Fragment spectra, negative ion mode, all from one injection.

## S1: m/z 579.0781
137.0245 <11> C7H5O3- / 202.0788 <6> / 245.0456 <100> C13H9O5- / 289.0355 <11> C14H9O7-.
Interpretation: Ion formula C28H19O14-; adduct and structure open. Estimated probability 0.99.
Chance of each structure for C14H10O7 [2M-H]-: Citromycetin, Cc1cc(=O)c2c(o1)-c1c(cc(O)c(O)c1C(=O)O)OC2 17%; something else 83%

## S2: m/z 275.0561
123.0453 <19> C7H7O2- / 137.0245 <52> C7H5O3- / 151.0038 <20> / 152.0116 <15> C7H4O4-• / 275.0565 <100> C14H11O6- precursor.
Interpretation: Ion formula C14H11O6-; adduct and structure open. Likely class: Benzene and substituted derivatives. Estimated probability 1.00.

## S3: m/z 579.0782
137.0244 <11> C7H5O3- / 202.0788 <7> / 245.0456 <100> C13H9O5- / 289.0353 <13> C14H9O7- / 579.0778 <7> C28H19O14- precursor.
Interpretation: Ion formula C28H19O14-; adduct and structure open. Estimated probability 0.99.
Chance of each structure for C14H10O7 [2M-H]-: Citromycetin, Cc1cc(=O)c2c(o1)-c1c(cc(O)c(O)c1C(=O)O)OC2 17%; something else 83%

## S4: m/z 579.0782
109.0295 <13> C6H5O2- / 137.0245 <62> C7H5O3- / 173.0608 <4> / 202.0788 <9> / 245.0456 <100> C13H9O5-.
Interpretation: Ion formula C28H19O14-; adduct and structure open. Estimated probability 0.99.
Chance of each structure for C14H10O7 [2M-H]-: Citromycetin, Cc1cc(=O)c2c(o1)-c1c(cc(O)c(O)c1C(=O)O)OC2 17%; something else 83%

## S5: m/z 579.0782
109.0296 <17> C6H5O2- / 137.0245 <71> C7H5O3- / 202.0788 <14> / 245.0455 <100> C13H9O5-.
Interpretation: Ion formula C28H19O14-; adduct and structure open. Estimated probability 0.99.
Chance of each structure for C14H10O7 [2M-H]-: Citromycetin, Cc1cc(=O)c2c(o1)-c1c(cc(O)c(O)c1C(=O)O)OC2 17%; something else 83%

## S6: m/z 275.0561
109.0295 <2> C6H5O2- / 123.0087 <9> / 123.0451 <17> C7H7O2- / 137.0244 <52> C7H5O3- / 151.0036 <21> / 152.0115 <14> C7H4O4-• / 202.0788 <6> / 275.0561 <100> C14H11O6- precursor.
Interpretation: Ion formula C14H11O6-; adduct and structure open. Likely class: Benzene and substituted derivatives. Estimated probability 1.00.

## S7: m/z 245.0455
109.0297 <2> C6H5O2- / 137.0247 <26> C7H5O3- / 161.0246 <1> C9H5O3- / 173.0610 <1> / 201.0560 <1> / 202.0788 <2> / 217.0510 <1> / 245.0460 <100> C13H9O5- precursor.
Interpretation: Ion formula C13H9O5-; adduct and structure open. Estimated probability 1.00.

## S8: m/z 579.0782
137.0245 <10> C7H5O3- / 202.0788 <8> / 245.0456 <100> C13H9O5- / 289.0354 <11> C14H9O7-.
Interpretation: Ion formula C28H19O14-; adduct and structure open. Estimated probability 0.99.
Chance of each structure for C14H10O7 [2M-H]-: Citromycetin, Cc1cc(=O)c2c(o1)-c1c(cc(O)c(O)c1C(=O)O)OC2 17%; something else 83%

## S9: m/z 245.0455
109.0295 <1> C6H5O2- / 137.0245 <26> C7H5O3- / 161.0247 <1> C9H5O3- / 173.0608 <1> / 201.0554 <1> / 202.0788 <2> / 245.0458 <100> C13H9O5- precursor.
Interpretation: Ion formula C13H9O5-; adduct and structure open. Estimated probability 1.00.

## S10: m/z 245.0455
109.0295 <1> C6H5O2- / 137.0243 <24> C7H5O3- / 161.0243 <1> C9H5O3- / 173.0613 <1> / 201.0557 <1> / 202.0788 <4> / 203.0819 <1> / 217.0503 <1> / 245.0454 <100> C13H9O5- precursor.
Interpretation: Ion formula C13H9O5-; adduct and structure open. Estimated probability 1.00.

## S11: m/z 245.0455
105.0346 <3> / 109.0296 <39> C6H5O2- / 137.0245 <100> C7H5O3- / 161.0243 <2> / 202.0788 <8> / 245.0455 <96> C13H9O5- precursor.
Interpretation: Ion formula C13H9O5-; adduct and structure open. Estimated probability 1.00.

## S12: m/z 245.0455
109.0294 <1> C6H5O2- / 137.0244 <25> C7H5O3- / 161.0243 <1> C9H5O3- / 173.0604 <1> / 201.0549 <1> / 202.0788 <4> / 203.0821 <1> / 217.0505 <1> / 245.0455 <100> C13H9O5- precursor.
Interpretation: Ion formula C13H9O5-; adduct and structure open. Estimated probability 1.00.
